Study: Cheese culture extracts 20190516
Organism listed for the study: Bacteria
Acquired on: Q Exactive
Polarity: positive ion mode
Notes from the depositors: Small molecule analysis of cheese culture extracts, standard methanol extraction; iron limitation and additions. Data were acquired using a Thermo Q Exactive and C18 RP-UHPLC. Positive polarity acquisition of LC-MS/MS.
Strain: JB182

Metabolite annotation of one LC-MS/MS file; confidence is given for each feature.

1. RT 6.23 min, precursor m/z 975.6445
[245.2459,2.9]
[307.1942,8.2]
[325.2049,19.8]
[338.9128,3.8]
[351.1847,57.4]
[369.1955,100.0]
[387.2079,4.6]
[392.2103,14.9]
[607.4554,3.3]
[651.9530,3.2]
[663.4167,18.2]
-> No annotation.

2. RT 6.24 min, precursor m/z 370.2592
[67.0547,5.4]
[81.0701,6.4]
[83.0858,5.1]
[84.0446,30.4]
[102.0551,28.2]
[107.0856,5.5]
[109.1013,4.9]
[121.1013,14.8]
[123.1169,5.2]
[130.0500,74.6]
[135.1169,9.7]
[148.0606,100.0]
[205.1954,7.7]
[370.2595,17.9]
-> Likely formula C20H35NO5 ([M+H]+, ion C20H36NO5+). Likely class: Carboxylic acids and derivatives.
Fragment ions: 67.0547: C5H7+ | 81.0701: C6H9+ | 83.0858: C6H11+ | 84.0446: C4H6NO+ | 102.0551: C4H8NO2+ | 107.0856: C8H11+ | 109.1013: C8H13+ | 121.1013: C9H13+ | 123.1169: C9H15+ | 130.0500: C5H8NO3+ | 135.1169: C10H15+ | 148.0606: C5H10NO4+ | 205.1954: C15H25+ | 370.2595: C20H36NO5+ (precursor)

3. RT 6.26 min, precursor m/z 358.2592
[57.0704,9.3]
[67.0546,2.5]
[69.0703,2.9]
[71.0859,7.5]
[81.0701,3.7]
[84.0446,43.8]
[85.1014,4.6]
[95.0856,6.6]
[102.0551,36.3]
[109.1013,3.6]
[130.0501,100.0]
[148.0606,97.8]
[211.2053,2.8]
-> [M+H]+ of C19H35NO5; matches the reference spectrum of CCCCCCCCCCCCCC(=O)NC(CCC(=O)O)C(=O)O. The spectrum does not place double bonds or branches.
Fragment ions: 81.0701: C6H9+ | 84.0446: C4H6NO+ | 85.1014: C6H13+ | 95.0856: C7H11+ | 102.0551: C4H8NO2+ | 109.1013: C8H13+ | 130.0501: C5H8NO3+ | 148.0606: C5H10NO4+ | 211.2053: C14H27O+

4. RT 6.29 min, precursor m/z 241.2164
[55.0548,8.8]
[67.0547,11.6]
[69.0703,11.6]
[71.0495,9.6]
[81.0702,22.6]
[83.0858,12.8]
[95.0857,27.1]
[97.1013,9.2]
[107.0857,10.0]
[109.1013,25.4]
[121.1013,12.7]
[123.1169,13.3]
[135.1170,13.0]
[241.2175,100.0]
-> Composition C15H29O2+; not identified further.
Fragment ions: 55.0548: C4H7+ | 67.0547: C5H7+ | 69.0703: C5H9+ | 71.0495: C4H7O+ | 81.0702: C6H9+ | 83.0858: C6H11+ | 95.0857: C7H11+ | 97.1013: C7H13+ | 107.0857: C8H11+ | 109.1013: C8H13+ | 121.1013: C9H13+ | 123.1169: C9H15+ | 241.2175: C15H29O2+ (precursor)

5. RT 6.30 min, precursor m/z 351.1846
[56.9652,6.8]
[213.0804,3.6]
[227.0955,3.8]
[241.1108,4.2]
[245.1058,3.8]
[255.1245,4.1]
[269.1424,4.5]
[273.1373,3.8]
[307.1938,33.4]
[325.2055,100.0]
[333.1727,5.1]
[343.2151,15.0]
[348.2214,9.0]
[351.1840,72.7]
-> Unknown.

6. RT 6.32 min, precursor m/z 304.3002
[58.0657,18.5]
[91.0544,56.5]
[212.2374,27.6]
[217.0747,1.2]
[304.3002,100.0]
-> [M]+ of C21H38N: Benzododecinium, CCCCCCCCCCCC[N+](C)(C)Cc1ccccc1, or an isomer much like it.
Fragment ions: 58.0657: C3H8N+ | 91.0544: C7H7+ | 212.2374: C14H30N+ (C7H8 lost) | 304.3002: C21H38N+ (precursor)
Candidates for C21H38N [M]+, with the chance of each: Benzododecinium, CCCCCCCCCCCC[N+](C)(C)Cc1ccccc1 97% | something else 3%

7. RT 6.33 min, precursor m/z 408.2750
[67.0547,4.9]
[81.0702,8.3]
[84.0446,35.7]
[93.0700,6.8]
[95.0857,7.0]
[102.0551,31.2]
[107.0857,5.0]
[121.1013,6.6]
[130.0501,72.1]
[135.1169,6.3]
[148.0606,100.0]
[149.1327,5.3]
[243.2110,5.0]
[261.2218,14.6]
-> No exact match. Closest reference: FA 19:2 amide of glutamic acid ([M+H]+ 424.3057), shifted by -16.0313 (-CH4). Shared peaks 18, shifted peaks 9. Formula C23H37NO5, [M+H]+.
Fragment ions: 67.0547: C5H7+ | 81.0702: C6H9+ | 84.0446: C4H6NO+ | 93.0700: C7H9+ | 95.0857: C7H11+ | 102.0551: C4H8NO2+ | 107.0857: C8H11+ | 121.1013: C9H13+ | 130.0501: C5H8NO3+ | 135.1169: C10H15+ | 148.0606: C5H10NO4+ | 149.1327: C11H17+ | 243.2110: C18H27+ | 261.2218: C18H29O+

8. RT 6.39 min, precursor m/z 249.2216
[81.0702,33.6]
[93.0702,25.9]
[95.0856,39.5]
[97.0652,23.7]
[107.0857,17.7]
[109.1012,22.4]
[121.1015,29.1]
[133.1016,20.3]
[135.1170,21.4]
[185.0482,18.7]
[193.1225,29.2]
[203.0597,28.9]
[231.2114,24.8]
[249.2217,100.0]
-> Composition C17H29O+; not identified further.
Fragment ions: 81.0702: C6H9+ | 93.0702: C7H9+ | 95.0856: C7H11+ | 97.0652: C6H9O+ | 107.0857: C8H11+ | 109.1012: C8H13+ | 121.1015: C9H13+ | 133.1016: C10H13+ | 135.1170: C10H15+ | 231.2114: C17H27+ (H2O lost) | 249.2217: C17H29O+ (precursor)

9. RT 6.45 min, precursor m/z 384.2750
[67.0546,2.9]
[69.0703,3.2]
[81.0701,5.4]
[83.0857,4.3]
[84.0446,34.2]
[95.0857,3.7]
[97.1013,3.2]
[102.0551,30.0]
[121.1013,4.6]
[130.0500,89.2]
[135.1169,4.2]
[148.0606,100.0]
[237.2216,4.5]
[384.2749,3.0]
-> [M+H]+ of FA 16:1 amide of glutamic acid, C21H37NO5; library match, given at the level the spectrum supports.
Fragment ions: 81.0701: C6H9+ | 83.0857: C6H11+ | 84.0446: C4H6NO+ | 95.0857: C7H11+ | 97.1013: C7H13+ | 102.0551: C4H8NO2+ | 121.1013: C9H13+ | 130.0500: C5H8NO3+ | 135.1169: C10H15+ | 148.0606: C5H10NO4+ | 237.2216: C16H29O+ | 384.2749: C21H38NO5+ (precursor)

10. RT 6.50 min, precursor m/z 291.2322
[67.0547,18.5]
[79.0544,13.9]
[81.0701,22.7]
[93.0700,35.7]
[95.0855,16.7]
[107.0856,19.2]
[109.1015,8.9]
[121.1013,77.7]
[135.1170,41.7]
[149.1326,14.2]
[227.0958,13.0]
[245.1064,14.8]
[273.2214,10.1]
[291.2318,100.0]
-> Composition C19H31O2+; not identified further. Likely class: Fatty Acyls.
Fragment ions: 67.0547: C5H7+ | 79.0544: C6H7+ | 81.0701: C6H9+ | 93.0700: C7H9+ | 95.0855: C7H11+ | 107.0856: C8H11+ | 109.1015: C8H13+ | 121.1013: C9H13+ | 135.1170: C10H15+ | 149.1326: C11H17+ | 273.2214: C19H29O+ (H2O lost) | 291.2318: C19H31O2+ (precursor)

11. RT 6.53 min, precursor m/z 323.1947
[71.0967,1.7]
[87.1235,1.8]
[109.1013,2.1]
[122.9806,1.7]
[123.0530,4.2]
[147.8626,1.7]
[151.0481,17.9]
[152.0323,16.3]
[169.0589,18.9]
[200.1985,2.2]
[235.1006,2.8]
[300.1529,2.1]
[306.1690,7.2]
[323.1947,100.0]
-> Likely formula C15H28N2O4 ([M+Na]+, ion C15H28N2NaO4+). Likely class: Carboxylic acids and derivatives.
Fragment ions: 109.1013: C8H13+ | 122.9806: C2N2NaO3+ | 123.0530: C4H8N2NaO+ | 151.0481: C5H8N2NaO2+ | 152.0323: C5H7NNaO3+ | 169.0589: C5H10N2NaO3+ | 306.1690: C15H25NNaO4+ (NH3 lost) | 323.1947: C15H28N2NaO4+ (precursor)
Candidates for C15H28N2O4 [M+Na]+, with the chance of each: Gln-C10:0, CCCCCCCCCC(=O)NC(CCC(N)=O)C(=O)O 30% | something else 70%

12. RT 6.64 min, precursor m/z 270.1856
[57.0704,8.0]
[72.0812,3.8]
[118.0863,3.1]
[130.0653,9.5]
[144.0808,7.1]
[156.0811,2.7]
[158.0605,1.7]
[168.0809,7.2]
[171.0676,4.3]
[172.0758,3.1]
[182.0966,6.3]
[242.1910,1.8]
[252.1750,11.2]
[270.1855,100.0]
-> Likely formula C18H23NO ([M+H]+, ion C18H24NO+).
Fragment ions: 57.0704: C4H9+ | 72.0812: C4H10N+ | 130.0653: C9H8N+ | 144.0808: C10H10N+ | 156.0811: C11H10N+ | 158.0605: C10H8NO+ | 168.0809: C12H10N+ | 171.0676: C11H9NO+• | 172.0758: C11H10NO+ (C7H14 lost) | 182.0966: C13H12N+ (C5H12O lost) | 242.1910: C17H24N+ (CO lost) | 252.1750: C18H22N+ (H2O lost) | 270.1855: C18H24NO+ (precursor)
Candidates for C18H23NO [M+H]+, with the chance of each: CCCCCCCC(=O)C=Cc1c[nH]c2ccccc12 (in silico) 7% | CCCCCCCC(=O)C=Cc1ccc2[nH]ccc2c1 (in silico) 5% | CCCCCCCC(C=O)=Cc1c[nH]c2ccccc12 (in silico) 3% | something else 85%

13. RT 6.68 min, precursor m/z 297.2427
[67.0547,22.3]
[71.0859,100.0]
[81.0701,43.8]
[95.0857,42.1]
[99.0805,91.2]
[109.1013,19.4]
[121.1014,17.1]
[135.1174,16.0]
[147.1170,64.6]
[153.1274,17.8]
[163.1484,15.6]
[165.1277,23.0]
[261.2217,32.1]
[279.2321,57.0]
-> Composition C18H33O3+; not identified further.
Fragment ions: 67.0547: C5H7+ | 71.0859: C5H11+ | 81.0701: C6H9+ | 95.0857: C7H11+ | 99.0805: C6H11O+ | 109.1013: C8H13+ | 121.1014: C9H13+ | 135.1174: C10H15+ | 147.1170: C11H15+ | 153.1274: C10H17O+ | 163.1484: C12H19+ | 165.1277: C11H17O+ | 261.2217: C18H29O+ (2 H2O lost) | 279.2321: C18H31O2+ (H2O lost)

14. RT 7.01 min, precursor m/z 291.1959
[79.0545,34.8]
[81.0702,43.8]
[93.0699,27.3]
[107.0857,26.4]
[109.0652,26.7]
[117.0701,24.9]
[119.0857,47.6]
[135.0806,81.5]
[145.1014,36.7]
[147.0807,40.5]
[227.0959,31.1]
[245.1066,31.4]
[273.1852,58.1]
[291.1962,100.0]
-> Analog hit: FA 18:2;O3 | [M+H-2H2O]+ | delta -2.0157 | -H2. 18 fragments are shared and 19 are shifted. Ion formula C18H27O3+. The formula is firmer than the structure.
Fragment ions: 79.0545: C6H7+ | 81.0702: C6H9+ | 93.0699: C7H9+ | 107.0857: C8H11+ | 109.0652: C7H9O+ | 117.0701: C9H9+ | 119.0857: C9H11+ | 135.0806: C9H11O+ | 145.1014: C11H13+ | 147.0807: C10H11O+ | 273.1852: C18H25O2+ (H2O lost) | 291.1962: C18H27O3+ (precursor)

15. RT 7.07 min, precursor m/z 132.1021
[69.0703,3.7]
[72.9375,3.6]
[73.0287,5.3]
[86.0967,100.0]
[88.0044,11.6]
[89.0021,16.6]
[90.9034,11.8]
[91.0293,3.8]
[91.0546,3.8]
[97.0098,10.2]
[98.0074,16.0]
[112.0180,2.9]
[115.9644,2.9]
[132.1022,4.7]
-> Likely formula C6H13NO2 ([M+H]+, ion C6H14NO2+).
Fragment ions: 73.0287: C3H5O2+ (C3H9N lost) | 86.0967: C5H12N+ (CH2O2 lost) | 132.1022: C6H14NO2+ (precursor)
Candidates for C6H13NO2 [M+H]+, with the chance of each: Leucine, CC(C)CC(N)C(=O)O 11% | Isoleucine, CCC(C)C(N)C(=O)O 6% | Norleucine, CCCCC(N)C(=O)O 4% | something else 79%

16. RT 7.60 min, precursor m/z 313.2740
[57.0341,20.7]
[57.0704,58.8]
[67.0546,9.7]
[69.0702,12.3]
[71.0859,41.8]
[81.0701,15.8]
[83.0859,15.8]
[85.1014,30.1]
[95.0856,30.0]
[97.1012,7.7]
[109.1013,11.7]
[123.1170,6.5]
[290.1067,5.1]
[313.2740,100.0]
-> Composition C19H37O3+; not identified further. Likely class: Glycerolipids.
Fragment ions: 57.0341: C3H5O+ | 57.0704: C4H9+ | 67.0546: C5H7+ | 69.0702: C5H9+ | 71.0859: C5H11+ | 81.0701: C6H9+ | 83.0859: C6H11+ | 85.1014: C6H13+ | 95.0856: C7H11+ | 97.1012: C7H13+ | 109.1013: C8H13+ | 123.1170: C9H15+ | 313.2740: C19H37O3+ (precursor)

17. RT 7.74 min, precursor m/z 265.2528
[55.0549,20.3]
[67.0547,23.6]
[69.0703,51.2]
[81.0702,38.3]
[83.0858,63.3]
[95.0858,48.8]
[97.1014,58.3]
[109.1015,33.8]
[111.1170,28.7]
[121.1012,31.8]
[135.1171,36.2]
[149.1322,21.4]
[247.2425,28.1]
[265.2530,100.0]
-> Composition C18H33O+; not identified further. Likely class: Fatty Acyls.
Fragment ions: 55.0549: C4H7+ | 67.0547: C5H7+ | 69.0703: C5H9+ | 81.0702: C6H9+ | 83.0858: C6H11+ | 95.0858: C7H11+ | 97.1014: C7H13+ | 109.1015: C8H13+ | 111.1170: C8H15+ | 121.1012: C9H13+ | 135.1171: C10H15+ | 149.1322: C11H17+ | 247.2425: C18H31+ (H2O lost) | 265.2530: C18H33O+ (precursor)

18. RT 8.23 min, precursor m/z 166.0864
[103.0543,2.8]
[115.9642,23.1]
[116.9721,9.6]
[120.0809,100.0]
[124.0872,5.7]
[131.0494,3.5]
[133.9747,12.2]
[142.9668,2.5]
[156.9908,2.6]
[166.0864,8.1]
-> Composition C9H12NO2+; not identified further.
Fragment ions: 120.0809: C8H10N+ (CH2O2 lost) | 166.0864: C9H12NO2+ (precursor)
Candidates for C9H11NO2 [M+H]+, with the chance of each: Phenylalanine, NC(Cc1ccccc1)C(=O)O 17% | 3-(hydroxymethyl)-6,7-dihydro-5H-indolizin-8-one, O=C1CCCn2c(CO)ccc21 3% | something else 80%

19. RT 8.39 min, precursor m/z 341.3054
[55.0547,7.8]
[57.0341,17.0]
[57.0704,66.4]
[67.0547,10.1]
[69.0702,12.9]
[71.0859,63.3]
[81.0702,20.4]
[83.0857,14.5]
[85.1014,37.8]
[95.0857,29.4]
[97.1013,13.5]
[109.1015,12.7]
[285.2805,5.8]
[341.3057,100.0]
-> Composition C21H41O3+; not identified further.
Fragment ions: 55.0547: C4H7+ | 57.0341: C3H5O+ | 57.0704: C4H9+ | 67.0547: C5H7+ | 69.0702: C5H9+ | 71.0859: C5H11+ | 81.0702: C6H9+ | 83.0857: C6H11+ | 85.1014: C6H13+ | 95.0857: C7H11+ | 97.1013: C7H13+ | 109.1015: C8H13+ | 341.3057: C21H41O3+ (precursor)

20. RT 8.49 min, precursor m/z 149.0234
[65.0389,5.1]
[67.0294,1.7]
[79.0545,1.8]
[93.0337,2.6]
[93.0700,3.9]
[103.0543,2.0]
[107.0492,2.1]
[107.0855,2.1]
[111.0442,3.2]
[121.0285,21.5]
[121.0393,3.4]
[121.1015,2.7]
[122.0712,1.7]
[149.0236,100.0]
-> Composition C8H5O3+; not identified further.
Fragment ions: 65.0389: C5H5+ (C3O3 lost) | 93.0337: C6H5O+ (C2O2 lost) | 121.0285: C7H5O2+ (CO lost) | 149.0236: C8H5O3+ (precursor)
